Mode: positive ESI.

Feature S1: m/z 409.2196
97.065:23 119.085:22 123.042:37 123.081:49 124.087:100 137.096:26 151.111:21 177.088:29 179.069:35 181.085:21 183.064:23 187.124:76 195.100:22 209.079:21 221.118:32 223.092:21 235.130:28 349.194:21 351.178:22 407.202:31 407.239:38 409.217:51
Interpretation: Best formula C19H29FN6OS as [M+H]+; not identified further. Retention time: 12.0 min.
Annotated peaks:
- m/z 97.065 C6H9O+
- m/z 119.085 C9H11+
- m/z 124.087 C6H10N3+
- m/z 177.088 C7H9N6+
- m/z 179.069 C6H7N6O+
- m/z 183.064 C10H12FS+
- m/z 195.100 C7H11N6O+
- m/z 221.118 C6H17N6OS+ (C13H13F lost)
- m/z 235.130 C10H15N6O+ (C9H15FS lost)
- m/z 349.194 C17H27N5OS+•
- m/z 351.178 C16H24FN6S+ (C3H6O lost)
- m/z 409.217 C19H30FN6OS+ (precursor)

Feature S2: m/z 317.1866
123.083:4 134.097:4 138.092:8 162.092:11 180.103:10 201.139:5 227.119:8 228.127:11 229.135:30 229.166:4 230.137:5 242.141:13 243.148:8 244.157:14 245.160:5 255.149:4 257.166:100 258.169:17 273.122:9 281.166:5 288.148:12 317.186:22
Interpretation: Likely formula C18H24N2O3 ([M+H]+, ion C18H25N2O3+). Retention time: 5.5 min.
Annotated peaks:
- m/z 134.097 C9H12N+ (C9H13NO3 lost)
- m/z 138.092 C8H12NO+ (C10H13NO2 lost)
- m/z 162.092 C10H12NO+ (C8H13NO2 lost)
- m/z 180.103 C10H14NO2+ (C8H11NO lost)
- m/z 201.139 C13H17N2+ (C5H8O3 lost)
- m/z 227.119 C14H15N2O+ (C4H10O2 lost)
- m/z 228.127 C14H16N2O+•
- m/z 229.135 C14H17N2O+ (C4H8O2 lost)
- m/z 242.141 C15H18N2O+•
- m/z 244.157 C15H20N2O+•
- m/z 255.149 C16H19N2O+ (C2H6O2 lost)
- m/z 257.166 C16H21N2O+ (C2H4O2 lost)
- m/z 281.166 C18H21N2O+ (2 H2O lost)
- m/z 288.148 C16H20N2O3+•
- m/z 317.186 C18H25N2O3+ (precursor)

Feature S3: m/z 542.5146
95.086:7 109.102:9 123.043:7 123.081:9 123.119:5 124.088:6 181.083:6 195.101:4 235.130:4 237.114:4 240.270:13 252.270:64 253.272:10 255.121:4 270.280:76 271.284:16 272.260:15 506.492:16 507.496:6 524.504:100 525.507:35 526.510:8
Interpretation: Likely formula C33H67NO4 ([M+H]+, ion C33H68NO4+). Retention time: 10.7 min.
Annotated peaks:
- m/z 95.086 C7H11+
- m/z 109.102 C8H13+
- m/z 240.270 C16H34N+
- m/z 252.270 C17H34N+
- m/z 270.280 C17H36NO+
- m/z 272.260 C16H34NO2+
- m/z 506.492 C33H64NO2+ (2 H2O lost)
- m/z 524.504 C33H66NO3+ (H2O lost)

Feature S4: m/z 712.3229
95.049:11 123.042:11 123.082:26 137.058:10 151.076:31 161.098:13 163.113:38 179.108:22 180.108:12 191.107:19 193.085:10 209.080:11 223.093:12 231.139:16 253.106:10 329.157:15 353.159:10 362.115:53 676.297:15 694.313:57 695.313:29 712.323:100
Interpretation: Likely formula C40H45N3O9 ([M+H]+, ion C40H46N3O9+). Retention time: 5.6 min.
Annotated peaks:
- m/z 95.049 C6H7O+
- m/z 151.076 C9H11O2+
- m/z 161.098 C11H13O+
- m/z 163.113 C11H15O+
- m/z 179.108 C11H15O2+
- m/z 191.107 C12H15O2+
- m/z 193.085 C9H11N3O2+•
- m/z 223.093 C7H15N2O6+
- m/z 231.139 C15H19O2+
- m/z 253.106 C11H15N3O4+•
- m/z 362.115 C20H16N3O4+
- m/z 694.313 C40H44N3O8+ (H2O lost)
- m/z 712.323 C40H46N3O9+ (precursor)

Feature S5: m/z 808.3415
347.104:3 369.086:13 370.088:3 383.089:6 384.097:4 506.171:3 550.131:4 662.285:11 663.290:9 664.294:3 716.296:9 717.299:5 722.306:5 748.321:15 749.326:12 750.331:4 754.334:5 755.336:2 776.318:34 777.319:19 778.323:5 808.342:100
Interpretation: Level 3: C43H51N3O11 | [M+Na]+ | Rifaximin or isomer | COC1C=COC2(C)Oc3c(C)c(O)c4c(O)c(c5c(nc6cc(C)ccn65)c4c3C2=O)NC(=O)C(C)=CC=CC(C)C(O)C(C)C(O)C(C)C(OC(C)=O)C1C. Retention time: 6.2 min.
Annotated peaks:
- m/z 662.285 C37H41N3NaO7+ (C6H10O4 lost)
- m/z 748.321 C41H47N3NaO9+ (C2H4O2 lost)
- m/z 749.326 C41H48N3NaO9+•
- m/z 776.318 C42H47N3NaO10+ (CH4O lost)
- m/z 808.342 C43H51N3NaO11+ (precursor)

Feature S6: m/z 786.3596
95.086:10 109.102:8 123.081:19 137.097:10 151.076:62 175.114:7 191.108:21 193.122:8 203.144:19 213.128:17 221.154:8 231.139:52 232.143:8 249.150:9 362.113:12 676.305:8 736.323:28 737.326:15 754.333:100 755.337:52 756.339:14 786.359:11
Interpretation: Likely formula C43H51N3O11 ([M+H]+, ion C43H52N3O11+). Retention time: 5.9 min.
Possible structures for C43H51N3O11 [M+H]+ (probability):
- Rifaximin, COC1C=COC2(C)Oc3c(C)c(O)c4c(O)c(c5c(nc6cc(C)ccn65)c4c3C2=O)NC(=O)C(C)=CC=CC(C)C(O)C(C)C(O)C(C)C(OC(C)=O)C1C 0.30
- COC1C=COC2(C)Oc3c(C)c(O)c4c(c3C2=O)C(=N)C(Nc2ccccc2)=C(NC(=O)C(C)=CC=CC(C)C(O)C(C)C(O)C(C)C(OC(C)=O)C1C)C4=O 0.12
- CCc1ccn2c(c1)nc1c3c4c5cc(O)c3c(O)c(c12)NC(=O)C(C)=CC=CC(C)C(O)C(C)C(O)C(C)C(OC(C)=O)C(C)C(OC)C=COC(C)(O5)C4=O 0.06
- COC1C=COC2(C)Oc3c(C)c(O)c4c(O)c(c5c(nc6cc(C)ccn65)c4c3C2=O)NC(=O)C(C)=CC=CC(C)C(O)C(C)C(O)CC(C)(OC(C)=O)C1C 0.03
- none of these 0.49
Annotated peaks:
- m/z 95.086 C7H11+
- m/z 109.102 C8H13+
- m/z 137.097 C9H13O+
- m/z 151.076 C9H11O2+
- m/z 191.108 C12H15O2+
- m/z 193.122 C12H17O2+
- m/z 203.144 C14H19O+
- m/z 213.128 C15H17O+
- m/z 221.154 C14H21O2+
- m/z 231.139 C15H19O2+
- m/z 249.150 C15H21O3+
- m/z 362.113 C20H16N3O4+
- m/z 676.305 C40H42N3O7+ (C3H10O4 lost)
- m/z 736.323 C42H46N3O9+ (CH6O2 lost)
- m/z 754.333 C42H48N3O10+ (CH4O lost)
- m/z 786.359 C43H52N3O11+ (precursor)

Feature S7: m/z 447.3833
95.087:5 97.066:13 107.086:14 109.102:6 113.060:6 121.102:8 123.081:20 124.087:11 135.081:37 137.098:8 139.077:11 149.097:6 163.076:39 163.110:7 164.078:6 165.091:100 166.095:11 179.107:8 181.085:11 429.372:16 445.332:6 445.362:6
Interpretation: The ion is C29H51O3+. Retention time: 10.8 min.
Annotated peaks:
- m/z 95.087 C7H11+
- m/z 97.066 C6H9O+
- m/z 107.086 C8H11+
- m/z 109.102 C8H13+
- m/z 113.060 C6H9O2+
- m/z 121.102 C9H13+
- m/z 135.081 C9H11O+
- m/z 137.098 C9H13O+
- m/z 139.077 C8H11O2+
- m/z 149.097 C10H13O+
- m/z 163.076 C10H11O2+
- m/z 165.091 C10H13O2+
- m/z 179.107 C11H15O2+
- m/z 429.372 C29H49O2+ (H2O lost)

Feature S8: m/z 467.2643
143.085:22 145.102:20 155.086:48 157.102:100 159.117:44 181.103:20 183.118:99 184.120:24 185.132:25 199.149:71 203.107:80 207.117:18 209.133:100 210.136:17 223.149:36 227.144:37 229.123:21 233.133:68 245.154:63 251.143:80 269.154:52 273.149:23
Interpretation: Likely formula C25H38O8 ([M+H]+, ion C25H39O8+). Retention time: 5.4 min.
Annotated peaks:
- m/z 143.085 C11H11+
- m/z 145.102 C11H13+
- m/z 155.086 C12H11+
- m/z 157.102 C12H13+
- m/z 159.117 C12H15+
- m/z 181.103 C14H13+
- m/z 183.118 C14H15+
- m/z 199.149 C15H19+
- m/z 203.107 C13H15O2+
- m/z 207.117 C16H15+
- m/z 209.133 C16H17+
- m/z 223.149 C17H19+
- m/z 227.144 C16H19O+
- m/z 229.123 C15H17O2+
- m/z 233.133 C18H17+
- m/z 245.154 C16H21O2+
- m/z 251.143 C18H19O+
- m/z 273.149 C17H21O3+ (C8H18O5 lost)

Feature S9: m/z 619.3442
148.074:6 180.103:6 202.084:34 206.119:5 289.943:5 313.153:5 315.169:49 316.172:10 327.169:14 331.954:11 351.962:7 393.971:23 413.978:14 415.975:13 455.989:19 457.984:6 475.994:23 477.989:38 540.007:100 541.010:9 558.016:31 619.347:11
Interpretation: Not annotated. Retention time: 5.9 min.

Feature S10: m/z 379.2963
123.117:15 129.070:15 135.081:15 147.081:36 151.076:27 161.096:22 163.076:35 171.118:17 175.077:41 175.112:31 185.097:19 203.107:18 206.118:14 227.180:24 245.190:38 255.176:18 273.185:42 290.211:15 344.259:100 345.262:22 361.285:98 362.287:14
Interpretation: Likely formula C22H38N2O3 ([M+H]+, ion C22H39N2O3+). Retention time: 5.4 min.
Annotated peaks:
- m/z 123.117 C9H15+
- m/z 129.070 C10H9+
- m/z 135.081 C9H11O+
- m/z 147.081 C10H11O+
- m/z 151.076 C9H11O2+
- m/z 161.096 C11H13O+
- m/z 163.076 C10H11O2+
- m/z 171.118 C13H15+
- m/z 175.077 C11H11O2+
- m/z 175.112 C12H15O+
- m/z 185.097 C13H13O+ (C9H26N2O2 lost)
- m/z 203.107 C13H15O2+ (C9H24N2O lost)
- m/z 206.118 C12H16NO2+ (C10H23NO lost)
- m/z 245.190 C17H25O+ (C5H14N2O2 lost)
- m/z 290.211 C18H28NO2+ (C4H11NO lost)
- m/z 344.259 C22H34NO2+ (H2O + NH3 lost)
- m/z 361.285 C22H37N2O2+ (H2O lost)

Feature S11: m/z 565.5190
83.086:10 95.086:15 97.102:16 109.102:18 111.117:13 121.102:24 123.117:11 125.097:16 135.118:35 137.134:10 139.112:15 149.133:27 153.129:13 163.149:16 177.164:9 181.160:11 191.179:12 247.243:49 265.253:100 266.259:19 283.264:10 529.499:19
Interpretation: The ion is C36H69O4+. Retention time: 8.9 min.
Annotated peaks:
- m/z 83.086 C6H11+
- m/z 95.086 C7H11+
- m/z 97.102 C7H13+
- m/z 109.102 C8H13+
- m/z 111.117 C8H15+
- m/z 121.102 C9H13+
- m/z 123.117 C9H15+
- m/z 125.097 C8H13O+
- m/z 135.118 C10H15+
- m/z 137.134 C10H17+
- m/z 139.112 C9H15O+
- m/z 149.133 C11H17+
- m/z 153.129 C10H17O+
- m/z 163.149 C12H19+
- m/z 177.164 C13H21+
- m/z 181.160 C12H21O+
- m/z 191.179 C14H23+
- m/z 247.243 C18H31+
- m/z 265.253 C18H33O+
- m/z 283.264 C18H35O2+
- m/z 529.499 C36H65O2+ (2 H2O lost)

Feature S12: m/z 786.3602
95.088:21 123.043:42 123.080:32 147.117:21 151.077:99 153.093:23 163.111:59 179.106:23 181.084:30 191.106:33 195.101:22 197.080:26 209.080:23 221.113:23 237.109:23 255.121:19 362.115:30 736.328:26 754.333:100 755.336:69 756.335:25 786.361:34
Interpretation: Rifaximin, COC1C=COC2(C)Oc3c(C)c(O)c4c(O)c(c5c(nc6cc(C)ccn65)c4c3C2=O)NC(=O)C(C)=CC=CC(C)C(O)C(C)C(O)C(C)C(OC(C)=O)C1C or a close isomer (C43H51N3O11, [M+H]+). Retention time: 6.7 min.
Possible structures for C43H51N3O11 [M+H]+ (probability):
- Rifaximin, COC1C=COC2(C)Oc3c(C)c(O)c4c(O)c(c5c(nc6cc(C)ccn65)c4c3C2=O)NC(=O)C(C)=CC=CC(C)C(O)C(C)C(O)C(C)C(OC(C)=O)C1C 0.46
- COC1C=COC2(C)Oc3c(C)c(O)c4c(c3C2=O)C(N)=C(Nc2ccccc2)C(=NC(=O)C(C)=CC=CC(C)C(O)C(C)C(O)C(C)C(OC(C)=O)C1C)C4=O 0.13
- CCc1ccn2c(c1)nc1c3c4c5cc(O)c3c(O)c(c12)NC(=O)C(C)=CC=CC(C)C(O)C(C)C(O)C(C)C(OC(C)=O)C(C)C(OC)C=COC(C)(O5)C4=O 0.04
- none of these 0.37
Annotated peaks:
- m/z 147.117 C11H15+
- m/z 151.077 C9H11O2+
- m/z 153.093 C9H13O2+
- m/z 163.111 C9H13N3+•
- m/z 191.106 C10H13N3O+•
- m/z 221.113 C8H17N2O5+
- m/z 362.115 C20H16N3O4+
- m/z 736.328 C42H46N3O9+ (CH6O2 lost)
- m/z 754.333 C42H48N3O10+ (CH4O lost)
- m/z 786.361 C43H52N3O11+ (precursor)

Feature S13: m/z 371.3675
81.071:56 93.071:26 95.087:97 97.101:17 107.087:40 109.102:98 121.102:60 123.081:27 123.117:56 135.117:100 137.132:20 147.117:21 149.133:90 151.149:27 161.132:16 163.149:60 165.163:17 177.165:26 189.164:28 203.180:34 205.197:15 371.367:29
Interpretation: The ion is C27H47+. Likely class: Steroids and steroid derivatives. Retention time: 11.1 min.
Annotated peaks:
- m/z 81.071 C6H9+
- m/z 93.071 C7H9+
- m/z 95.087 C7H11+
- m/z 97.101 C7H13+
- m/z 107.087 C8H11+
- m/z 109.102 C8H13+
- m/z 121.102 C9H13+
- m/z 123.117 C9H15+
- m/z 135.117 C10H15+
- m/z 137.132 C10H17+
- m/z 147.117 C11H15+
- m/z 149.133 C11H17+
- m/z 151.149 C11H19+
- m/z 163.149 C12H19+
- m/z 177.165 C13H21+ (C14H26 lost)
- m/z 189.164 C14H21+ (C13H26 lost)
- m/z 203.180 C15H23+ (C12H24 lost)
- m/z 205.197 C15H25+ (C12H22 lost)
- m/z 371.367 C27H47+ (precursor)

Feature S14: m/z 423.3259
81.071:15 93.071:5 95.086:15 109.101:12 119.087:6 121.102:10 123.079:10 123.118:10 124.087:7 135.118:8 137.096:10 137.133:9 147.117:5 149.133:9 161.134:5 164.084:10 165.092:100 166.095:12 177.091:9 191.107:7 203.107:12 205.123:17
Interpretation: The ion is C29H43O2+. Retention time: 10.0 min.
Possible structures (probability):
- Vatiquinone, CC(C)=CCCC(C)=CCCC(C)=CCCC(C)(O)CCC1=C(C)C(=O)C(C)=C(C)C1=O as [M+H-H2O]+ 0.30
- CC(C)=CCCC(C)=CC=CC(C)=CCCC1(C)CCc2c(C)c(O)c(C)c(C)c2O1 as [M+H]+ 0.10
- none of these 0.60
Annotated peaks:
- m/z 81.071 C6H9+
- m/z 93.071 C7H9+
- m/z 95.086 C7H11+
- m/z 109.101 C8H13+
- m/z 121.102 C9H13+
- m/z 123.118 C9H15+
- m/z 135.118 C10H15+
- m/z 137.096 C9H13O+
- m/z 137.133 C10H17+
- m/z 147.117 C11H15+
- m/z 149.133 C11H17+
- m/z 161.134 C12H17+
- m/z 165.092 C10H13O2+
- m/z 177.091 C11H13O2+
- m/z 191.107 C12H15O2+
- m/z 203.107 C13H15O2+
- m/z 205.123 C13H17O2+

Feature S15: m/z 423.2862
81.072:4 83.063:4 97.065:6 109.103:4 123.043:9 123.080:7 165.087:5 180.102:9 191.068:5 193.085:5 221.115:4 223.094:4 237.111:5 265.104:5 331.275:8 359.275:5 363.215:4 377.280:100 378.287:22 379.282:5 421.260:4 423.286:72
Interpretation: Tentative composition C23H39N2O5+. Retention time: 5.9 min.
Possible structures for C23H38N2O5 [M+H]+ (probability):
- CCC1CCCCCCOc2ccnc(c2)CC(O)(C(=O)O)C(N)COCCCC1 0.11
- none of these 0.89
Annotated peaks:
- m/z 97.065 C6H9O+
- m/z 165.087 C5H13N2O4+
- m/z 180.102 C10H14NO2+
- m/z 191.068 C6H11N2O5+
- m/z 193.085 C11H13O3+
- m/z 331.275 C21H35N2O+ (C2H4O4 lost)
- m/z 377.280 C22H37N2O3+ (CH2O2 lost)
- m/z 378.287 C22H38N2O3+•
- m/z 423.286 C23H39N2O5+ (precursor)

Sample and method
Source given for the study: Homo sapiens
Acquired on: maXis
Study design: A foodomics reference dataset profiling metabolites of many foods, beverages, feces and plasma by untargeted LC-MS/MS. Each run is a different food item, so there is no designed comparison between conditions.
Extract: ethanol
Method: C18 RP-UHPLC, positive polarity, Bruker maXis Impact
Dataset: CIAO C18-LC-MS/MS Positive Polarity
Accession: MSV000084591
